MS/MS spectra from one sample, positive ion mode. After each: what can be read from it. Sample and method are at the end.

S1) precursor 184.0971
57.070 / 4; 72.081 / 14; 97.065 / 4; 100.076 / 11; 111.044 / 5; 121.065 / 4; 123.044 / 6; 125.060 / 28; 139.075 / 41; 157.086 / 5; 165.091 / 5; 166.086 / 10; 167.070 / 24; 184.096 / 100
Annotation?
Ion formula C9H14NO3+; adduct and structure open. It comes off at 3.8 min.
Peak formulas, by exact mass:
- m/z 184.096 C9H14NO3+ (precursor)
- m/z 167.070 C9H11O3+ loss of NH3
- m/z 166.086 C9H12NO2+ loss of H2O
- m/z 157.086 C8H13O3+ loss of HCN
- m/z 139.075 C8H11O2+ loss of CH3NO
- m/z 125.060 C7H9O2+ loss of C2H5NO
- m/z 123.044 C7H7O2+ loss of C2H7NO
- m/z 121.065 C8H9O+ loss of CH5NO2
- m/z 111.044 C6H7O2+ loss of C3H7NO
- m/z 100.076 C5H10NO+ loss of C4H4O2
- m/z 97.065 C6H9O+ loss of C3H5NO2
- m/z 72.081 C4H10N+ loss of C5H4O3
- m/z 57.070 C4H9+ loss of C5H5NO3

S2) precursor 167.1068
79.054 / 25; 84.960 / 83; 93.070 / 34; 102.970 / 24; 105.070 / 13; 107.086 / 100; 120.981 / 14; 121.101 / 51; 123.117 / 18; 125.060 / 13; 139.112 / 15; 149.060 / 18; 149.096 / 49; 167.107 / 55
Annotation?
Ion formula C10H15O2+; adduct and structure open. It comes off at 3.5 min.
Peak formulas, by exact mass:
- m/z 167.107 C10H15O2+ (precursor)
- m/z 149.096 C10H13O+ loss of H2O
- m/z 139.112 C9H15O+ loss of CO
- m/z 125.060 C7H9O2+ loss of C3H6
- m/z 123.117 C9H15+ loss of CO2
- m/z 107.086 C8H11+ loss of C2H4O2
- m/z 105.070 C8H9+ loss of C2H6O2
- m/z 93.070 C7H9+ loss of C3H6O2
- m/z 79.054 C6H7+ loss of C4H8O2

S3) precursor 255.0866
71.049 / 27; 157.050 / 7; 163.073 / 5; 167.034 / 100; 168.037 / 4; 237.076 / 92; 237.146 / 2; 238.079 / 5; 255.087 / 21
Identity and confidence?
C12H15O6+; most likely C12H14O6 as [M+H]+. No structure assigned. It comes off at 3.8 min.
Peak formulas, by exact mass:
- m/z 255.087 C12H15O6+ (precursor)
- m/z 237.076 C12H13O5+ loss of H2O
- m/z 167.034 C8H7O4+ loss of C4H8O2
- m/z 157.050 C7H9O4+ loss of C5H6O2
- m/z 71.049 C4H7O+ loss of C8H8O5

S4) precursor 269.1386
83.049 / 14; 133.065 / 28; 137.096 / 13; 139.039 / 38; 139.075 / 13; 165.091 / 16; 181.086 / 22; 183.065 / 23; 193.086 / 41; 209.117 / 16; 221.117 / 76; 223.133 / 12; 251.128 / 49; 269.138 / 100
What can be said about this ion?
Ion formula C14H21O5+; adduct and structure open. Possibly formed in the source. It comes off at 3.5 min.
Peak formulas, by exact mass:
- m/z 269.138 C14H21O5+ (precursor)
- m/z 251.128 C14H19O4+ loss of H2O
- m/z 223.133 C13H19O3+ loss of CH2O2
- m/z 221.117 C13H17O3+ loss of CH4O2
- m/z 209.117 C12H17O3+ loss of C2H4O2
- m/z 193.086 C11H13O3+ loss of C3H8O2
- m/z 183.065 C9H11O4+ loss of C5H10O
- m/z 181.086 C10H13O3+ loss of C4H8O2
- m/z 165.091 C10H13O2+ loss of C4H8O3
- m/z 139.075 C8H11O2+ loss of C6H10O3
- m/z 139.039 C7H7O3+ loss of C7H14O2
- m/z 137.096 C9H13O+ loss of C5H8O4
- m/z 133.065 C9H9O+ loss of C5H12O4
- m/z 83.049 C5H7O+ loss of C9H14O4

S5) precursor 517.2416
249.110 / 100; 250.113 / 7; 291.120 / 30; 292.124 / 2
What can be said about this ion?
No confident match or formula. It comes off at 3.6 min.

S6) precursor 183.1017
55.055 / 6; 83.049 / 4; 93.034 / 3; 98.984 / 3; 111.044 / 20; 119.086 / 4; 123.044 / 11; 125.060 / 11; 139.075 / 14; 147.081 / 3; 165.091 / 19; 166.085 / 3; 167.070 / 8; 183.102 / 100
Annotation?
Ion formula C10H15O3+; adduct and structure open. It comes off at 3.4 min.
Peak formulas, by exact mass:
- m/z 183.102 C10H15O3+ (precursor)
- m/z 167.070 C9H11O3+ loss of CH4
- m/z 165.091 C10H13O2+ loss of H2O
- m/z 147.081 C10H11O+ loss of 2 H2O
- m/z 139.075 C8H11O2+ loss of C2H4O
- m/z 125.060 C7H9O2+ loss of C3H6O
- m/z 123.044 C7H7O2+ loss of C3H8O
- m/z 119.086 C9H11+ loss of CH2O2 + H2O
- m/z 111.044 C6H7O2+ loss of C4H8O
- m/z 93.034 C6H5O+ loss of C4H10O2
- m/z 83.049 C5H7O+ loss of C5H8O2
- m/z 55.055 C4H7+ loss of C6H8O3

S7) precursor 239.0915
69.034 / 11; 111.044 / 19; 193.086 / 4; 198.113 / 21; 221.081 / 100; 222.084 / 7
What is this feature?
C12H15O5+; most likely C12H14O5 as [M+H]+. No structure assigned. It comes off at 3.6 min.
Peak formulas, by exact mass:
- m/z 221.081 C12H13O4+ loss of H2O
- m/z 111.044 C6H7O2+ loss of C6H8O3
- m/z 69.034 C4H5O+ loss of C8H10O4
Ranked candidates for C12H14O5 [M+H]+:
- 20% Radicinol, CC=Cc1cc2c(c(=O)o1)C(O)C(O)C(C)O2
- 13% CC=Cc1cc2c(c(=O)o1)C(O)C(C(C)O)O2
- 67% other

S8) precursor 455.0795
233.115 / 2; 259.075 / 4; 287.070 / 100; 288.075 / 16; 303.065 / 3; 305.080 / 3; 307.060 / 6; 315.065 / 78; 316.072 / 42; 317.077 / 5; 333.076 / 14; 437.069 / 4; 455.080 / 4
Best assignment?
Not annotated. It comes off at 3.7 min.

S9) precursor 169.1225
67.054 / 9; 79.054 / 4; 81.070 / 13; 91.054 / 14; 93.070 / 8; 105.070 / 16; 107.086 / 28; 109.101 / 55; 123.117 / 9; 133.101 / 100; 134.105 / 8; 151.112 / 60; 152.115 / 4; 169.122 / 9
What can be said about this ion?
Ion formula C10H17O2+; adduct and structure open. Likely class: Lactones. It comes off at 3.6 min.
Peak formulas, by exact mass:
- m/z 169.122 C10H17O2+ (precursor)
- m/z 151.112 C10H15O+ loss of H2O
- m/z 133.101 C10H13+ loss of 2 H2O
- m/z 123.117 C9H15+ loss of CH2O2
- m/z 109.101 C8H13+ loss of C2H4O2
- m/z 107.086 C8H11+ loss of C2H6O2
- m/z 105.070 C8H9+ loss of C2H8O2
- m/z 93.070 C7H9+ loss of C3H8O2
- m/z 91.054 C7H7+ loss of C3H10O2
- m/z 81.070 C6H9+ loss of C4H8O2
- m/z 79.054 C6H7+ loss of C4H10O2
- m/z 67.054 C5H7+ loss of C5H10O2

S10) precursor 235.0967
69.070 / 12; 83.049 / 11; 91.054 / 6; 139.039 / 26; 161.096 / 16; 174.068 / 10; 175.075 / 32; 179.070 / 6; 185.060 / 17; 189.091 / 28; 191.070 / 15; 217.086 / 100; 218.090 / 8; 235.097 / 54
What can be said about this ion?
Ion formula C13H15O4+; adduct and structure open. It comes off at 3.5 min.
Peak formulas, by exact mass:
- m/z 235.097 C13H15O4+ (precursor)
- m/z 217.086 C13H13O3+ loss of H2O
- m/z 191.070 C11H11O3+ loss of C2H4O
- m/z 189.091 C12H13O2+ loss of CH2O2
- m/z 185.060 C12H9O2+ loss of CH6O2
- m/z 179.070 C10H11O3+ loss of C3H4O
- m/z 175.075 C11H11O2+ loss of C2H4O2
- m/z 161.096 C11H13O+ loss of C2H2O3
- m/z 139.039 C7H7O3+ loss of C6H8O
- m/z 91.054 C7H7+ loss of C6H8O4
- m/z 83.049 C5H7O+ loss of C8H8O3
- m/z 69.070 C5H9+ loss of C8H6O4

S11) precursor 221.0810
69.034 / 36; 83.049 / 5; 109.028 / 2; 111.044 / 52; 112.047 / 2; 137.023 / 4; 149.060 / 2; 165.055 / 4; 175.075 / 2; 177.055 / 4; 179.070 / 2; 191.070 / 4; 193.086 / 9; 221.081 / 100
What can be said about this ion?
Ion formula C12H13O4+; adduct and structure open. It comes off at 3.8 min.
Peak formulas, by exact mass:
- m/z 221.081 C12H13O4+ (precursor)
- m/z 193.086 C11H13O3+ loss of CO
- m/z 191.070 C11H11O3+ loss of CH2O
- m/z 179.070 C10H11O3+ loss of C2H2O
- m/z 177.055 C10H9O3+ loss of C2H4O
- m/z 165.055 C9H9O3+ loss of C3H4O
- m/z 137.023 C7H5O3+ loss of C5H8O
- m/z 111.044 C6H7O2+ loss of C6H6O2
- m/z 83.049 C5H7O+ loss of C7H6O3
- m/z 69.034 C4H5O+ loss of C8H8O3

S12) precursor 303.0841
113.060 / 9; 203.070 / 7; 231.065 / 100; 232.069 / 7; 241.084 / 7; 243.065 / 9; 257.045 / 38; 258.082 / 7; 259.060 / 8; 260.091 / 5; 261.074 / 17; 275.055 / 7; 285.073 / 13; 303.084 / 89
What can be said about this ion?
C14H16NaO6+; most likely C14H16O6 as [M+Na]+. No structure assigned. It comes off at 3.5 min.
Peak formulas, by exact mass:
- m/z 303.084 C14H16NaO6+ (precursor)
- m/z 285.073 C14H14NaO5+ loss of H2O
- m/z 261.074 C12H14NaO5+ loss of C2H2O
- m/z 243.065 C14H11O4+ loss of H5NaO2
- m/z 241.084 C13H14NaO3+ loss of CH2O3
- m/z 231.065 C13H11O4+ loss of CH5NaO2
- m/z 203.070 C12H11O3+ loss of C2H5NaO3
- m/z 113.060 C6H9O2+ loss of C8H7NaO4

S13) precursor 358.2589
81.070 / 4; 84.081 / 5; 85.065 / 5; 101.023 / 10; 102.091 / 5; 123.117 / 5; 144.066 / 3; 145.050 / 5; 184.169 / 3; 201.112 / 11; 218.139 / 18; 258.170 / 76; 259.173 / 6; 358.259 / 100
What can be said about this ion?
C19H36NO5+; most likely C19H35NO5 as [M+H]+. No structure assigned. It comes off at 3.7 min.
Peak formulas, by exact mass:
- m/z 358.259 C19H36NO5+ (precursor)
- m/z 258.170 C13H24NO4+ loss of C6H12O
- m/z 218.139 C10H20NO4+ loss of C9H16O
- m/z 201.112 C10H17O4+ loss of C9H19NO
- m/z 184.169 C11H22NO+ loss of C8H14O4
- m/z 145.050 C6H9O4+
- m/z 123.117 C9H15+
- m/z 102.091 C5H12NO+
- m/z 101.023 C4H5O3+
- m/z 85.065 C5H9O+
- m/z 84.081 C5H10N+
- m/z 81.070 C6H9+
Ranked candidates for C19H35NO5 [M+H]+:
- 20% CCCCOC(=O)CCC(=O)OCCN1C(C)(C)CC(O)CC1(C)C (in silico)
- 3% CC(C)COC(=O)CCC(=O)OCCN1C(C)(C)CC(O)CC1(C)C (in silico)
- 77% other

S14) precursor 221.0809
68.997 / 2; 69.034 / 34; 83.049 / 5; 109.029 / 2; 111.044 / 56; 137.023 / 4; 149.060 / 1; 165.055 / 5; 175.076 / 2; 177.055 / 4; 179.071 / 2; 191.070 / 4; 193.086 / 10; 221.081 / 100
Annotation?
Ion formula C12H13O4+; adduct and structure open. It comes off at 3.4 min.
Peak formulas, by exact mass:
- m/z 221.081 C12H13O4+ (precursor)
- m/z 193.086 C11H13O3+ loss of CO
- m/z 191.070 C11H11O3+ loss of CH2O
- m/z 177.055 C10H9O3+ loss of C2H4O
- m/z 165.055 C9H9O3+ loss of C3H4O
- m/z 137.023 C7H5O3+ loss of C5H8O
- m/z 111.044 C6H7O2+ loss of C6H6O2
- m/z 83.049 C5H7O+ loss of C7H6O3
- m/z 69.034 C4H5O+ loss of C8H8O3

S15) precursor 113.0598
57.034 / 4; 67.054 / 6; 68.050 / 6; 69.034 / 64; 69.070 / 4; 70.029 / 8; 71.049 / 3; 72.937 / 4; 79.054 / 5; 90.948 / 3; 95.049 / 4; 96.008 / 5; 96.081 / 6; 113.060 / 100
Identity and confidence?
Ion formula C6H9O2+; adduct and structure open. It comes off at 3.4 min.
Peak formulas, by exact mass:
- m/z 113.060 C6H9O2+ (precursor)
- m/z 95.049 C6H7O+ loss of H2O
- m/z 71.049 C4H7O+ loss of C2H2O
- m/z 69.070 C5H9+ loss of CO2
- m/z 69.034 C4H5O+ loss of C2H4O
- m/z 67.054 C5H7+ loss of CH2O2
- m/z 57.034 C3H5O+ loss of C3H4O
Ranked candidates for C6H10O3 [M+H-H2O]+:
- 38% (Hydroxyethyl)methacrylate, C=C(C)C(=O)OCCO
- 62% other

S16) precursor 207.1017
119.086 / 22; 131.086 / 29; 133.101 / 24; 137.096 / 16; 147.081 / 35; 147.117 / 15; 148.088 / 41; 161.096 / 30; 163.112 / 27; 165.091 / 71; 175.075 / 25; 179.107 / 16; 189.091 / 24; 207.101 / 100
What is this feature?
Ion formula C12H15O3+; adduct and structure open. It comes off at 3.5 min.
Peak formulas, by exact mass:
- m/z 207.101 C12H15O3+ (precursor)
- m/z 189.091 C12H13O2+ loss of H2O
- m/z 179.107 C11H15O2+ loss of CO
- m/z 175.075 C11H11O2+ loss of CH4O
- m/z 165.091 C10H13O2+ loss of C2H2O
- m/z 163.112 C11H15O+ loss of CO2
- m/z 161.096 C11H13O+ loss of CH2O2
- m/z 148.088 C10H12O+•
- m/z 147.081 C10H11O+ loss of C2H4O2
- m/z 137.096 C9H13O+ loss of C3H2O2
- m/z 133.101 C10H13+ loss of C2H2O3
- m/z 131.086 C10H11+ loss of C2H4O3
- m/z 119.086 C9H11+ loss of C3H4O3

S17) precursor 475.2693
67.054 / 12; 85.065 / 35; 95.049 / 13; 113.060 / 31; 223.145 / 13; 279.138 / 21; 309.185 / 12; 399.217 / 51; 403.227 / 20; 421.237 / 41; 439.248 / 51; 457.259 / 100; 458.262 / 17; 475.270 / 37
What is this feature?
Ion formula C27H39O7+; adduct and structure open. It comes off at 3.8 min.
Peak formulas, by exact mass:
- m/z 475.270 C27H39O7+ (precursor)
- m/z 457.259 C27H37O6+ loss of H2O
- m/z 439.248 C27H35O5+ loss of 2 H2O
- m/z 421.237 C27H33O4+ loss of 3 H2O
- m/z 403.227 C27H31O3+ loss of H8O4
- m/z 399.217 C24H31O5+ loss of C3H8O2
- m/z 309.185 C21H25O2+ loss of C6H14O5
- m/z 113.060 C6H9O2+
- m/z 95.049 C6H7O+
- m/z 85.065 C5H9O+
- m/z 67.054 C5H7+

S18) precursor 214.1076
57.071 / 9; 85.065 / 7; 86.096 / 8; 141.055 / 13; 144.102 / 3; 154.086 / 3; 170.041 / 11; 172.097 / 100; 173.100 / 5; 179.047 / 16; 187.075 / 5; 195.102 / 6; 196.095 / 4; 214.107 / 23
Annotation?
Ion formula C10H16NO4+; adduct and structure open. It comes off at 3.5 min.
Peak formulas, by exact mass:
- m/z 214.107 C10H16NO4+ (precursor)
- m/z 172.097 C8H14NO3+ loss of C2H2O
- m/z 141.055 C7H9O3+ loss of C3H7NO
- m/z 86.096 C5H12N+ loss of C5H4O4
- m/z 85.065 C5H9O+ loss of C5H7NO3
- m/z 57.071 C4H9+ loss of C6H7NO4

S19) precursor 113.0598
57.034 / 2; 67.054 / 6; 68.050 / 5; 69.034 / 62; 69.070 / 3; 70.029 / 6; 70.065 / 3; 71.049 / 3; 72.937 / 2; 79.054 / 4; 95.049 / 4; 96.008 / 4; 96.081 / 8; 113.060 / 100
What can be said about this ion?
Ion formula C6H9O2+; adduct and structure open. It comes off at 3.8 min.
Peak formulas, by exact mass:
- m/z 113.060 C6H9O2+ (precursor)
- m/z 95.049 C6H7O+ loss of H2O
- m/z 71.049 C4H7O+ loss of C2H2O
- m/z 69.070 C5H9+ loss of CO2
- m/z 69.034 C4H5O+ loss of C2H4O
- m/z 67.054 C5H7+ loss of CH2O2
Ranked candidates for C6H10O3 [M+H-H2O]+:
- 39% (Hydroxyethyl)methacrylate, C=C(C)C(=O)OCCO
- 61% other

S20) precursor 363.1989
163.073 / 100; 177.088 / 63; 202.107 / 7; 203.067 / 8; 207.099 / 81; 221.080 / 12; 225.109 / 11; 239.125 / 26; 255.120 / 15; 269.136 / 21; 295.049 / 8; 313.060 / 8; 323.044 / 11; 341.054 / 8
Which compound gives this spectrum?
C13H27N6O6+; most likely C13H26N6O6 as [M+H]+. No structure assigned. Likely class: Organonitrogen compounds. It comes off at 3.4 min.
Peak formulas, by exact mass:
- m/z 269.136 C10H17N6O3+ loss of C3H10O3
- m/z 203.067 C7H11N2O5+ loss of C6H16N4O
- m/z 202.107 C9H16NO4+ loss of C4H11N5O2
- m/z 177.088 C7H9N6+ loss of C6H18O6
- m/z 163.073 C6H7N6+
Ranked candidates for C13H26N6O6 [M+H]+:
- 46% COCN(CO)c1nc(N(CO)COC)nc(N(COC)COC)n1
- 23% COCN(COC)c1nc(N(CO)CO)nc(N(COC)COC)n1
- 31% other

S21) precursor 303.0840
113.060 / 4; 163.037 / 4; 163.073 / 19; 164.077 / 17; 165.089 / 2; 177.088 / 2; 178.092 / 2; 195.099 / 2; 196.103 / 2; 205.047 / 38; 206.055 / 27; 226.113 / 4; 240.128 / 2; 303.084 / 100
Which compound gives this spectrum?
C14H16NaO6+; most likely C14H16O6 as [M+Na]+. No structure assigned. It comes off at 3.3 min.
Peak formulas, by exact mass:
- m/z 303.084 C14H16NaO6+ (precursor)
- m/z 206.055 C9H11NaO4+•
- m/z 205.047 C9H10NaO4+ loss of C5H6O2
- m/z 163.073 C8H12NaO2+ loss of C6H4O4
- m/z 163.037 C7H8NaO3+ loss of C7H8O3
- m/z 113.060 C6H9O2+ loss of C8H7NaO4

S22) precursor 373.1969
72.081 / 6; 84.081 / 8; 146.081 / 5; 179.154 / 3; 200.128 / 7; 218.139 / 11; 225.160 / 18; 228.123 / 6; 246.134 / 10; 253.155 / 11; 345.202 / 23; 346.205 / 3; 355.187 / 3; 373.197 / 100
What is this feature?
C17H29N2O7+; most likely C17H28N2O7 as [M+H]+. No structure assigned. It comes off at 3.4 min.
Peak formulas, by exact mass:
- m/z 373.197 C17H29N2O7+ (precursor)
- m/z 355.187 C17H27N2O6+ loss of H2O
- m/z 345.202 C16H29N2O6+ loss of CO
- m/z 253.155 C13H21N2O3+ loss of C4H8O4
- m/z 246.134 C11H20NO5+ loss of C6H9NO2
- m/z 228.123 C11H18NO4+ loss of C6H11NO3
- m/z 225.160 C12H21N2O2+ loss of C5H8O5
- m/z 218.139 C10H20NO4+ loss of C7H9NO3
- m/z 200.128 C10H18NO3+ loss of C7H11NO4
- m/z 179.154 C11H19N2+ loss of C6H10O7
- m/z 146.081 C6H12NO3+
- m/z 84.081 C5H10N+
- m/z 72.081 C4H10N+

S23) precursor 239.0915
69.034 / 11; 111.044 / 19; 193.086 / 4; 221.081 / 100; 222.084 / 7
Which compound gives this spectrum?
C12H15O5+; most likely C12H14O5 as [M+H]+. No structure assigned. It comes off at 3.4 min.
Peak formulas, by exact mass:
- m/z 221.081 C12H13O4+ loss of H2O
- m/z 111.044 C6H7O2+ loss of C6H8O3
- m/z 69.034 C4H5O+ loss of C8H10O4
Ranked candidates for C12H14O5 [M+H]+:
- 20% Radicinol, CC=Cc1cc2c(c(=O)o1)C(O)C(O)C(C)O2
- 13% CC=Cc1cc2c(c(=O)o1)C(O)C(C(C)O)O2
- 67% other

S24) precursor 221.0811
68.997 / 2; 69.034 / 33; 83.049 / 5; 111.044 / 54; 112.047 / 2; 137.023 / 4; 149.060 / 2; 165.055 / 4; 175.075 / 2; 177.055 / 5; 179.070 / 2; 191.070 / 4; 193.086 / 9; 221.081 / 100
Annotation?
Ion formula C12H13O4+; adduct and structure open. It comes off at 3.6 min.
Peak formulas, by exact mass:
- m/z 221.081 C12H13O4+ (precursor)
- m/z 193.086 C11H13O3+ loss of CO
- m/z 191.070 C11H11O3+ loss of CH2O
- m/z 177.055 C10H9O3+ loss of C2H4O
- m/z 165.055 C9H9O3+ loss of C3H4O
- m/z 137.023 C7H5O3+ loss of C5H8O
- m/z 111.044 C6H7O2+ loss of C6H6O2
- m/z 83.049 C5H7O+ loss of C7H6O3
- m/z 69.034 C4H5O+ loss of C8H8O3

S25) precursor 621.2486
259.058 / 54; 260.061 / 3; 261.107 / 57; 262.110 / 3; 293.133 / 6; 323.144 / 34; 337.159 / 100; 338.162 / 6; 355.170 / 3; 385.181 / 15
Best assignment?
Unknown. It comes off at 3.4 min.

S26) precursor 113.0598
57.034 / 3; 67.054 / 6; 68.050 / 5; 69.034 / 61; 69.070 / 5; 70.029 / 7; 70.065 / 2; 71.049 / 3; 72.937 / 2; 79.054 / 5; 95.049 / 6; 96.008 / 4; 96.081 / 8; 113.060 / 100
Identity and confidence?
Ion formula C6H9O2+; adduct and structure open. It comes off at 3.6 min.
Peak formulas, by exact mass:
- m/z 113.060 C6H9O2+ (precursor)
- m/z 95.049 C6H7O+ loss of H2O
- m/z 71.049 C4H7O+ loss of C2H2O
- m/z 69.070 C5H9+ loss of CO2
- m/z 69.034 C4H5O+ loss of C2H4O
- m/z 67.054 C5H7+ loss of CH2O2
- m/z 57.034 C3H5O+ loss of C3H4O
Ranked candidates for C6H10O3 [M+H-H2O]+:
- 39% (Hydroxyethyl)methacrylate, C=C(C)C(=O)OCCO
- 61% other

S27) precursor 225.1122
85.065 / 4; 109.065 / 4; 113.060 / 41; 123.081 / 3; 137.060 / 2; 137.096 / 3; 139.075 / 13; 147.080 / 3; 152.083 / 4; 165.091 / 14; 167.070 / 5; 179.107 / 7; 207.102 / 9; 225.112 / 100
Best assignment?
Ion formula C12H17O4+; adduct and structure open. It comes off at 3.7 min.
Peak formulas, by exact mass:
- m/z 225.112 C12H17O4+ (precursor)
- m/z 207.102 C12H15O3+ loss of H2O
- m/z 179.107 C11H15O2+ loss of CH2O2
- m/z 167.070 C9H11O3+ loss of C3H6O
- m/z 165.091 C10H13O2+ loss of C2H4O2
- m/z 147.080 C10H11O+ loss of C2H6O3
- m/z 139.075 C8H11O2+ loss of C4H6O2
- m/z 137.096 C9H13O+ loss of C3H4O3
- m/z 137.060 C8H9O2+ loss of C4H8O2
- m/z 123.081 C8H11O+ loss of C4H6O3
- m/z 113.060 C6H9O2+ loss of C6H8O2
- m/z 109.065 C7H9O+ loss of C5H8O3
- m/z 85.065 C5H9O+ loss of C7H8O3

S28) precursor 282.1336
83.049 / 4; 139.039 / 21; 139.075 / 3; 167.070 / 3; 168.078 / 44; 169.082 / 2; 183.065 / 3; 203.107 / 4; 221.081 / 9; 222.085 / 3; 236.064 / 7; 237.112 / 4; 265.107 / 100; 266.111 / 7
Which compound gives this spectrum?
C14H20NO5+; most likely C14H16O5 as [M+NH4]+. No structure assigned. It comes off at 3.7 min.
Peak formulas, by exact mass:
- m/z 265.107 C14H17O5+ loss of NH3
- m/z 221.081 C12H13O4+ loss of C2H7NO
- m/z 168.078 C9H12O3+•
- m/z 139.039 C7H7O3+ loss of C7H13NO2
Ranked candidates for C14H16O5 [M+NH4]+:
- 48% COc1cc(C(C)C2OC(=O)C=C2C)oc(=O)c1C
- 3% Infectopyrone, COc1cc(C(C)=CC(C)=CC(=O)O)oc(=O)c1C
- 49% other

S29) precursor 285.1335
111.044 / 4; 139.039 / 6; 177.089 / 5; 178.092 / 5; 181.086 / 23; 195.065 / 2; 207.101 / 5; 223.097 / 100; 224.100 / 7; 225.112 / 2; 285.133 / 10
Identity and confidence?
C14H21O6+; most likely C14H20O6 as [M+H]+. No structure assigned. It comes off at 3.8 min.
Peak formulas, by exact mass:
- m/z 285.133 C14H21O6+ (precursor)
- m/z 223.097 C12H15O4+ loss of C2H6O2
- m/z 207.101 C12H15O3+ loss of C2H6O3
- m/z 181.086 C10H13O3+ loss of C4H8O3
- m/z 139.039 C7H7O3+ loss of C7H14O3
- m/z 111.044 C6H7O2+ loss of C8H14O4

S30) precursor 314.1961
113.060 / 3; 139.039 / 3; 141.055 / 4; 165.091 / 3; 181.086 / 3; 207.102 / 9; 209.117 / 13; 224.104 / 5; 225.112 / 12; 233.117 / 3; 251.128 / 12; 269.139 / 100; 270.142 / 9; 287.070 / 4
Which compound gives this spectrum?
Ion formula C16H28NO5+; adduct and structure open. It comes off at 3.6 min.
Peak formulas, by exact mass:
- m/z 269.139 C14H21O5+ loss of C2H7N
- m/z 251.128 C14H19O4+ loss of C2H9NO
- m/z 225.112 C12H17O4+ loss of C4H11NO
- m/z 209.117 C12H17O3+ loss of C4H11NO2

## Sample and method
Source: Alternaria
MS platform: Q Exactive
Method: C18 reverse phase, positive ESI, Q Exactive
Material: fungal culture extract
Time: 3 weeks
Extract: ethyl acetate
Data set: Chemical and Genetic Fungal Diversity
Repository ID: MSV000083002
